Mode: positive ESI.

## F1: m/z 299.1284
strong (>30%): 107.0502 [C7H7O+] 133.0657 [C9H9O+]
medium (5-30%): 105.0705 [C8H9+] 108.0522 121.0652 [C8H9O+] 134.0693 145.0656 [C10H9O+] 159.0827 [C11H11O+] 239.0704 245.0976 [C18H13O+ loss of 3 H2O]
Interpretation: Formula C18H18O4, ion [M+H]+. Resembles Enterolactone (O=C1OCC(Cc2cccc(O)c2)C1Cc1cccc(O)c1) but not peak for peak; possibly an isomer. Compound class: Furanoid lignans. tR 4.5 min.

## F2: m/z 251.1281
strong (>30%): 121.0296 [C7H5O2+] 149.0596 [C9H9O2+]
medium (5-30%): 122.0314 147.0804 [C10H11O+] 150.0636 151.0682 205.1232 [C13H17O2+ loss of CH2O2] 249.0685
weak (<5%): 177.0944
Interpretation: Ion C14H19O4+, likely [M+H]+ of C14H18O4; structure open. (p = 0.98). tR 4.9 min.

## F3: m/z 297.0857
strong (>30%): 279.0754 [C14H10F3N2O+ loss of H2O]
medium (5-30%): 259.0695 264.0502 280.0785 297.0845 [C14H12F3N2O2+ (precursor)]
weak (<5%): 210.0799 237.1099 239.0614 260.0679 265.0554
Interpretation: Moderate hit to Flunixin, Cc1c(Nc2ncccc2C(=O)O)cccc1C(F)(F)F; C14H11F3N2O2 as [M+H]+. The formula is firmer than the structure. Belongs to Benzenoids > Benzene and substituted derivatives. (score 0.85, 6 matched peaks). tR 4.9 min.

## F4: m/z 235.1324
strong (>30%): 107.0505 [C7H7O+]
medium (5-30%): 105.0713 [C8H9+] 132.0560 133.0647 [C9H9O+] 135.0807 [C9H11O+] 147.0803 [C10H11O+ loss of C4H8O2] 175.1163
weak (<5%): 79.0571 84.9610
Interpretation: The ion is C14H19O3+. (p = 1.00). tR 5.2 min.

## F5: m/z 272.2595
strong (>30%): 254.2472 [C16H32NO+ loss of H2O]
medium (5-30%): 86.0613 [C4H8NO+] 100.0763 [C5H10NO+] 255.2500 256.2645 272.2566
weak (<5%): 70.0677 84.9607 106.0866 119.0871 [C9H11+]
Interpretation: Ion C16H34NO2+, likely [M+H]+ of C16H33NO2; structure open. (p = 0.80). tR 5.4 min.
Chance of each structure for C16H33NO2 [M+H]+: 11% CCCCCCCCCCCCN1CCOC(O)C1 (in silico); 89% not listed

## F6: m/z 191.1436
strong (>30%): 107.0501 [C7H7O+ loss of C6H12] 121.0666 [C8H9O+ loss of C5H10]
medium (5-30%): 103.0564 [C8H7+ loss of C5H12O] 108.0527 135.0795
weak (<5%): 77.0406 [C6H5+] 91.0564 93.0703 122.0692 149.0987
Interpretation: The ion is C13H19O+. (p = 1.00). tR 5.5 min.

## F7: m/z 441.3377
strong (>30%): 173.1330 [C13H17+] 177.1630 187.1492 [C14H19+] 233.1553 [C15H21O2+] 299.2604 [C18H35O3+]
medium (5-30%): 121.1029 [C9H13+] 133.1003 145.1010 [C11H13+] 189.1653 [C14H21+] 201.1667 [C15H21+]
Interpretation: The ion is C29H45O3+. (p = 1.00). tR 6.0 min.

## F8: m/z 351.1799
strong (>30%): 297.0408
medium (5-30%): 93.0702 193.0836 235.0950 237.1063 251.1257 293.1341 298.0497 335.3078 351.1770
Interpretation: Unassigned. tR 6.2 min.

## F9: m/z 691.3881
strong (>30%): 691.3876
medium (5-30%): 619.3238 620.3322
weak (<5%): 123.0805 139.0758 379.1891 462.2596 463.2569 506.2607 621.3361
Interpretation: No annotation. tR 6.3 min.

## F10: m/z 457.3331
strong (>30%): 119.0863 [C9H11+] 147.1172 [C11H15+] 161.1346 [C12H17+] 173.1332 [C13H17+] 175.1494 [C13H19+] 187.1496 [C14H19+] 189.1633 [C14H21+] 233.1546 [C15H21O2+] 313.2758 [C19H37O3+] 393.3160 [C28H41O+ loss of CH2O2 + H2O]
Interpretation: Ion C29H45O4+, likely [M+H]+ of C29H44O4; structure open. (p = 0.83). tR 6.4 min.
Chance of each structure for C29H44O4 [M+H]+: 19% 30-Norhederagenin, C=C1CCC2(C(=O)O)CCC3(C)C(=CCC4C5(C)CCC(O)C(C)(CO)C5CCC43C)C2C1; 4% CC1CCCC2(C(=O)O)CCC3(C)C(=CCC4C5(C)CC(O)C(=O)C(C)(C)C5CCC43C)C12; 77% not listed

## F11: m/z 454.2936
strong (>30%): 187.1501 [C14H19+] 313.2743 [C19H37O3+]
medium (5-30%): 145.1025 [C11H13+] 159.1165 [C12H15+] 161.1342 [C12H17+] 233.1549 [C15H21O2+] 314.2791 393.3190 397.2082 439.3221
Interpretation: lysophosphatidylethanolamine; LPE 16:0; C21H44NO7P; [M+H]+. tR 6.4 min.

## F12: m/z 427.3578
strong (>30%): 109.1020 [C8H13+] 119.0866 [C9H11+] 121.1012 [C9H13+] 147.1155 159.1170 [C12H15+] 161.1330 [C12H17+] 175.1490 [C13H19+] 189.1652 [C14H21+] 201.1656 [C15H21+] 205.1596 [C14H21O+]
Interpretation: The ion is C29H47O2+. (p = 1.00). tR 6.6 min.

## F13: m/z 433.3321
strong (>30%): 397.3099 [C27H41O2+ loss of 2 H2O]
medium (5-30%): 107.0862 [C8H11+] 159.1169 [C12H15+] 173.1350 [C13H17+] 199.1489 [C15H19+] 227.1792 [C17H23+] 255.2139 [C19H27+] 289.2176 [C19H29O2+] 398.3135 415.3217 [C27H43O3+ loss of H2O]
Interpretation: The ion is C27H45O4+. Class: Steroids and steroid derivatives. (p = 1.00). tR 6.6 min.

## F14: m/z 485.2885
strong (>30%): 313.2740 [C19H37O3+]
medium (5-30%): 98.9847 155.0125 314.2779
weak (<5%): 95.0867 123.0432 173.0227 195.0987 237.1080 483.3096
Interpretation: Tentative: LPG 16:0 (C22H45O9P, [M+H]+). Branching and the place of the chain on the backbone are not determined. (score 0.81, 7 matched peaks). tR 6.7 min.

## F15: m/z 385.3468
strong (>30%): 81.0701 [C6H9+] 95.0854 [C7H11+] 109.1019 [C8H13+] 121.1007 [C9H13+] 133.1042 135.1167 [C10H15+] 175.1495 [C13H19+] 215.1811 [C16H23+] 275.2397 [C19H31O+] 385.3483 [C27H45O+ (precursor)]
Interpretation: The ion is C27H45O+. (p = 0.99). tR 7.2 min.

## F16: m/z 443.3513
strong (>30%): 177.1640 [C13H21+]
medium (5-30%): 95.0866 [C7H11+] 121.1013 [C9H13+] 149.1343 [C11H17+] 175.1468 178.1681 189.1642 [C14H21+] 191.1814 [C14H23+] 203.1797 [C15H23+] 379.3369 [C28H43+ loss of CH2O2 + H2O]
Interpretation: Ion C29H47O3+, likely [M+H]+ of C29H46O3; structure open. Class: Prenol lipids. (p = 0.85). tR 7.3 min.

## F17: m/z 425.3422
strong (>30%): 177.1642 [C13H21+] 189.1640 [C14H21+] 203.1801 [C15H23+]
medium (5-30%): 95.0872 [C7H11+] 135.1180 [C10H15+] 147.1161 [C11H15+] 149.1329 [C11H17+] 191.1809 [C14H23+] 201.1652 [C15H21+] 365.1912
Interpretation: The ion is C29H45O2+. Class: Prenol lipids. (p = 1.00). tR 7.4 min.

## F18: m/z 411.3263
strong (>30%): 411.3254 [C28H43O2+ (precursor)]
medium (5-30%): 203.1446 [C14H19O+] 217.1597 [C15H21O+]
weak (<5%): 147.1164 [C11H15+] 175.1112 [C12H15O+] 189.1276 [C13H17O+] 189.1659 [C14H21+] 203.1792 [C15H23+] 204.1467 218.1617
Interpretation: The ion is C28H43O2+. (p = 0.99). tR 7.4 min.

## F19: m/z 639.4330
strong (>30%): 100.1129 [C6H14N+] 228.1604 [C12H22NO3+] 285.2187 [C15H29N2O3+] 299.2337 [C16H31N2O3+] 327.2280 611.4372 [C32H59N4O7+ loss of CO] 612.4400 639.4302 [C33H59N4O8+ (precursor)]
medium (5-30%): 328.2307 458.3222 [C23H44N3O6+]
Interpretation: Ion C33H59N4O8+, likely [M+H]+ of C33H58N4O8; structure open. (p = 1.00). tR 7.6 min.
Chance of each structure for C33H58N4O8 [M+H]+: 23% Sporidesmolide-I, CC(C)CC1N=C(O)C(C(C)C)N=C(O)C(C(C)C)OC(=O)C(CC(C)C)N(C)C(=O)C(C(C)C)N=C(O)C(C(C)C)OC1=O; 22% CC(C)CC1NC(=O)C(C(C)C)NC(=O)CC(C)COC(=O)C(CC(C)C)N(C)C(=O)C(C(C)C)NC(=O)C(C(C)C)OC1=O; 55% not listed

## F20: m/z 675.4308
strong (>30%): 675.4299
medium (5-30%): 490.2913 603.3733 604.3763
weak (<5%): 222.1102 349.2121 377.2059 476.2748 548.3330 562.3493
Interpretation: Ion C34H60N4NaO8+, likely [M+Na]+ of C34H60N4O8; structure open. (p = 0.97). tR 7.7 min.
Chance of each structure for C34H60N4O8 [M+Na]+: 6% CC(C)CC1NC(=O)C(C(C)C)NC(=O)C(C(C)C)OC(=O)C(CC(C)C)N(C)C(=O)C(C(C)C)NC(=O)C(CC(C)C)OC1=O; 5% Sporidesmolide II, CCC(C)C1N=C(O)C(C(C)C)OC(=O)C(CC(C)C)N(C)C(=O)C(C(C)C)N=C(O)C(C(C)C)OC(=O)C(CC(C)C)N=C1O; 4% CC(C)CC1C(=O)OC(C(C)C)C(=O)NC(C(C)C)C(=O)N(C)C(CC(C)C)C(=O)OC(C(C)C)C(=O)NC(C(C)C)C(=O)N1C (in silico); 3% CCC(C)C1C(=O)OC(C(C)C)C(=O)NC(C(C)C)C(=O)N(C)C(CC(C)C)C(=O)OC(C(C)C)C(=O)NC(C(C)C)C(=O)N1C (in silico); 82% not listed

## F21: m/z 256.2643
strong (>30%): 256.2638 [C16H34NO+ (precursor)]
medium (5-30%): 88.0768 [C4H10NO+] 102.0913 [C5H12NO+]
weak (<5%): 79.0551 [C6H7+] 116.1085 [C6H14NO+] 139.1136 [C9H15O+] 144.1391 [C8H18NO+] 172.1668
Interpretation: Ion C16H34NO+, likely [M+H]+ of C16H33NO; structure open. Class: Fatty Acyls. (p = 0.96). tR 7.7 min.
Chance of each structure for C16H33NO [M+H]+: 18% Palmitamide, CCCCCCCCCCCCCCCC(N)=O; 5% N-octyloctanamide, CCCCCCCCNC(=O)CCCCCCC; 77% not listed

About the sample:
Organism: Ceratotherium simum simum
Mass spectrometer: maXis
Study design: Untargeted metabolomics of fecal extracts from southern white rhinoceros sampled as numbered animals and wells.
Method: C18 RP-UHPLC, positive mode, Bruker maXis Impact
Material: feces
Extract: methanol
Dataset: SD Zoo - TheWilds - Maxis
